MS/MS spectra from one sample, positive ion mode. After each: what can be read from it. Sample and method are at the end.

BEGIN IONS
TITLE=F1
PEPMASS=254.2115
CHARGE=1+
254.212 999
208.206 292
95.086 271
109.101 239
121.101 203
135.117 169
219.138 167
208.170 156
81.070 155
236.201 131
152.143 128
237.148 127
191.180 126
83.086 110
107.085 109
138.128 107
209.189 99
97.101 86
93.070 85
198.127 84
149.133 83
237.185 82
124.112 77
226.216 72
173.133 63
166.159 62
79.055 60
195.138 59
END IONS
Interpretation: The ion is C15H28NO2+. Observed at 8.6 min.
Fragment ions: 254.212 C15H28NO2+ (precursor); 237.185 C15H25O2+ loss of NH3; 236.201 C15H26NO+ loss of H2O; 226.216 C14H28NO+ loss of CO; 209.189 C14H25O+ loss of CH3NO; 208.206 C14H26N+ loss of CH2O2; 208.170 C13H22NO+ loss of C2H6O; 195.138 C12H19O2+ loss of C3H9N; 191.180 C14H23+ loss of CH5NO2; 173.133 C13H17+ loss of C2H11NO2; 166.159 C11H20N+ loss of C4H8O2; 152.143 C10H18N+; 149.133 C11H17+; 138.128 C9H16N+; 135.117 C10H15+; 124.112 C8H14N+; 121.101 C9H13+; 109.101 C8H13+; 107.085 C8H11+; 97.101 C7H13+; 95.086 C7H11+; 93.070 C7H9+; 83.086 C6H11+; 81.070 C6H9+; 79.055 C6H7+

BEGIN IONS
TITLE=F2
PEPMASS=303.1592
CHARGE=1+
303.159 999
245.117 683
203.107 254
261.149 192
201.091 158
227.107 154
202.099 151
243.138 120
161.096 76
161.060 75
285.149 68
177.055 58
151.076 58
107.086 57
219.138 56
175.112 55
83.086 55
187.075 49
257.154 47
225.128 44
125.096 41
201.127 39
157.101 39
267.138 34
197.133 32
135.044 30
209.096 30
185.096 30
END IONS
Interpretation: The ion is C18H23O4+. Observed at 8.7 min.
Fragment ions: 303.159 C18H23O4+ (precursor); 285.149 C18H21O3+ loss of H2O; 267.138 C18H19O2+ loss of 2 H2O; 261.149 C16H21O3+ loss of C2H2O; 257.154 C17H21O2+ loss of CH2O2; 245.117 C15H17O3+ loss of C3H6O; 243.138 C16H19O2+ loss of C2H4O2; 227.107 C15H15O2+ loss of C3H8O2; 225.128 C16H17O+ loss of C2H6O3; 219.138 C14H19O2+ loss of C4H4O2; 209.096 C15H13O+ loss of C3H10O3; 203.107 C13H15O2+; 202.099 C13H14O2+•; 201.127 C14H17O+; 201.091 C13H13O2+; 197.133 C15H17+; 187.075 C12H11O2+; 185.096 C13H13O+; 177.055 C10H9O3+; 175.112 C12H15O+; 161.096 C11H13O+; 161.060 C10H9O2+; 157.101 C12H13+; 151.076 C9H11O2+; 135.044 C8H7O2+; 125.096 C8H13O+; 107.086 C8H11+; 83.086 C6H11+

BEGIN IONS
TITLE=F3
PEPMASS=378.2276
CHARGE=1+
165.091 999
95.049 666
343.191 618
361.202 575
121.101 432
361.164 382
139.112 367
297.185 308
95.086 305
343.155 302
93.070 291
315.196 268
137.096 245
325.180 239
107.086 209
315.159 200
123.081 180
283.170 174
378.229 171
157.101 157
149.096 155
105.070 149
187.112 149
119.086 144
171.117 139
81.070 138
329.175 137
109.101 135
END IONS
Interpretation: The ion is C21H32NO5+. Observed at 8.7 min.
Fragment ions: 378.229 C21H32NO5+ (precursor); 361.202 C21H29O5+ loss of NH3; 343.191 C21H27O4+ loss of H2O + NH3; 329.175 C20H25O4+ loss of CH7NO; 325.180 C21H25O3+ loss of 2 H2O + NH3; 315.196 C20H27O3+ loss of CH5NO2; 315.159 C19H23O4+ loss of C2H9NO; 297.185 C20H25O2+ loss of CH7NO3; 283.170 C19H23O2+ loss of C2H9NO3; 187.112 C13H15O+; 171.117 C13H15+; 165.091 C10H13O2+; 157.101 C12H13+; 149.096 C10H13O+; 139.112 C9H15O+; 137.096 C9H13O+; 123.081 C8H11O+; 121.101 C9H13+; 119.086 C9H11+; 109.101 C8H13+; 107.086 C8H11+; 105.070 C8H9+; 95.086 C7H11+; 95.049 C6H7O+; 93.070 C7H9+; 81.070 C6H9+

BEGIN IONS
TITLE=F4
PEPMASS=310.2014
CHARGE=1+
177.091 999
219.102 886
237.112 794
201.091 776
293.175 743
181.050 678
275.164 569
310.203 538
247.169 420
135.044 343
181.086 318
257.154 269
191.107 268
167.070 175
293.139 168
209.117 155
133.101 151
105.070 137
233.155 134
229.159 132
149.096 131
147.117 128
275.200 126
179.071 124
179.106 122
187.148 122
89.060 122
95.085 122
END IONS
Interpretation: Ion C17H28NO4+, likely [M+NH4]+ of C17H24O4; structure open. Observed at 8.7 min.
Fragment ions: 310.203 C17H28NO4+ (precursor); 293.175 C17H25O4+ loss of NH3; 275.164 C17H23O3+ loss of H2O + NH3; 257.154 C17H21O2+ loss of 2 H2O + NH3; 247.169 C16H23O2+ loss of CH5NO2; 237.112 C13H17O4+ loss of C4H11N; 233.155 C15H21O2+ loss of C2H7NO2; 229.159 C16H21O+ loss of CH7NO3; 209.117 C12H17O3+; 191.107 C12H15O2+; 187.148 C14H19+; 181.086 C10H13O3+; 181.050 C9H9O4+; 179.106 C11H15O2+; 179.071 C10H11O3+; 177.091 C11H13O2+; 167.070 C9H11O3+; 149.096 C10H13O+; 147.117 C11H15+; 135.044 C8H7O2+; 105.070 C8H9+; 95.085 C7H11+

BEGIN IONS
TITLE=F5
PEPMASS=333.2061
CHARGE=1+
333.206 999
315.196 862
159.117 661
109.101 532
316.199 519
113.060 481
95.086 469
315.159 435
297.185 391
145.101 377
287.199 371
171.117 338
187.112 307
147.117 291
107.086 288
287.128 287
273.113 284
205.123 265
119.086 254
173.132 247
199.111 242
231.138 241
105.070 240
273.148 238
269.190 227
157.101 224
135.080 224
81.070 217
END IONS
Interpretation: The ion is C20H29O4+. Observed at 8.7 min.
Fragment ions: 333.206 C20H29O4+ (precursor); 315.196 C20H27O3+ loss of H2O; 297.185 C20H25O2+ loss of 2 H2O; 273.148 C17H21O3+ loss of C3H8O; 269.190 C19H25O+ loss of CH2O2 + H2O; 231.138 C15H19O2+; 205.123 C13H17O2+; 199.111 C14H15O+; 187.112 C13H15O+; 173.132 C13H17+; 171.117 C13H15+; 159.117 C12H15+; 157.101 C12H13+; 147.117 C11H15+; 145.101 C11H13+; 135.080 C9H11O+; 119.086 C9H11+; 113.060 C6H9O2+; 109.101 C8H13+; 107.086 C8H11+; 105.070 C8H9+; 95.086 C7H11+; 81.070 C6H9+

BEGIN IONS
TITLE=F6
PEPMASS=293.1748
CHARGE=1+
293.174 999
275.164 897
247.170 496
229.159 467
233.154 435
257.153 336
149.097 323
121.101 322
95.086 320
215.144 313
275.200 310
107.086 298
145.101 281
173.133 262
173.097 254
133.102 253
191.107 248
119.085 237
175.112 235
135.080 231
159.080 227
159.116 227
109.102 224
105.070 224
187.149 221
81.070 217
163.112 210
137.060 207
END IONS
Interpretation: The ion is C17H25O4+. Observed at 8.7 min.
Fragment ions: 293.174 C17H25O4+ (precursor); 275.164 C17H23O3+ loss of H2O; 257.153 C17H21O2+ loss of 2 H2O; 247.170 C16H23O2+ loss of CH2O2; 233.154 C15H21O2+ loss of C2H4O2; 229.159 C16H21O+ loss of CH2O2 + H2O; 215.144 C15H19O+ loss of C2H6O3; 191.107 C12H15O2+; 187.149 C14H19+; 175.112 C12H15O+; 173.133 C13H17+; 173.097 C12H13O+; 163.112 C11H15O+; 159.116 C12H15+; 159.080 C11H11O+; 149.097 C10H13O+; 145.101 C11H13+; 137.060 C8H9O2+; 135.080 C9H11O+; 121.101 C9H13+; 119.085 C9H11+; 109.102 C8H13+; 107.086 C8H11+; 105.070 C8H9+; 95.086 C7H11+; 81.070 C6H9+

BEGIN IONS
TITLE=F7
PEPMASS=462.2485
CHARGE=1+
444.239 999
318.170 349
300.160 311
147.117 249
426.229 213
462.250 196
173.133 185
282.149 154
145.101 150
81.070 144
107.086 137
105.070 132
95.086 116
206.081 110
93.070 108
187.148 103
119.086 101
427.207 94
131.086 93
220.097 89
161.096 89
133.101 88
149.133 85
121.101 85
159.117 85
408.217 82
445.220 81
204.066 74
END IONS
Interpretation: Ion C25H36NO7+, likely [M+H]+ of C25H35NO7; structure open. Observed at 8.7 min.
Fragment ions: 462.250 C25H36NO7+ (precursor); 444.239 C25H34NO6+ loss of H2O; 426.229 C25H32NO5+ loss of 2 H2O; 408.217 C25H30NO4+ loss of 3 H2O; 318.170 C18H24NO4+; 300.160 C18H22NO3+; 282.149 C18H20NO2+; 220.097 C12H14NO3+; 206.081 C11H12NO3+; 204.066 C11H10NO3+; 187.148 C14H19+; 173.133 C13H17+; 161.096 C11H13O+; 159.117 C12H15+; 149.133 C11H17+; 147.117 C11H15+; 145.101 C11H13+; 131.086 C10H11+; 121.101 C9H13+; 119.086 C9H11+; 107.086 C8H11+; 105.070 C8H9+; 95.086 C7H11+; 93.070 C7H9+; 81.070 C6H9+

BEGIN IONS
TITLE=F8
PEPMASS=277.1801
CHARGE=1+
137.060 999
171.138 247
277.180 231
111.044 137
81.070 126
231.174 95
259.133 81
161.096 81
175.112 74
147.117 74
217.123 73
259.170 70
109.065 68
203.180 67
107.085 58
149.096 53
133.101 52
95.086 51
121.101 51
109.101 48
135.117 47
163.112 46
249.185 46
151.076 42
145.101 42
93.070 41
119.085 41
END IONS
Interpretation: The ion is C17H25O3+. Observed at 8.7 min.
Fragment ions: 277.180 C17H25O3+ (precursor); 259.170 C17H23O2+ loss of H2O; 249.185 C16H25O2+ loss of CO; 231.174 C16H23O+ loss of CH2O2; 217.123 C14H17O2+ loss of C3H8O; 203.180 C15H23+ loss of C2H2O3; 175.112 C12H15O+; 171.138 C10H19O2+; 163.112 C11H15O+; 161.096 C11H13O+; 151.076 C9H11O2+; 149.096 C10H13O+; 147.117 C11H15+; 145.101 C11H13+; 137.060 C8H9O2+; 135.117 C10H15+; 121.101 C9H13+; 119.085 C9H11+; 111.044 C6H7O2+; 109.101 C8H13+; 109.065 C7H9O+; 107.085 C8H11+; 95.086 C7H11+; 93.070 C7H9+; 81.070 C6H9+

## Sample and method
Source given for the study: Ocean Environmental Samples
Mass spectrometer: Q Exactive
Study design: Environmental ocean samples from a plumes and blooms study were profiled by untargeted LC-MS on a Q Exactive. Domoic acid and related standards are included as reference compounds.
Method: Q Exactive LC-MS
Project: 220420 PlumesBlooms EnvMetabOrbi
Tags: Ocean
Repository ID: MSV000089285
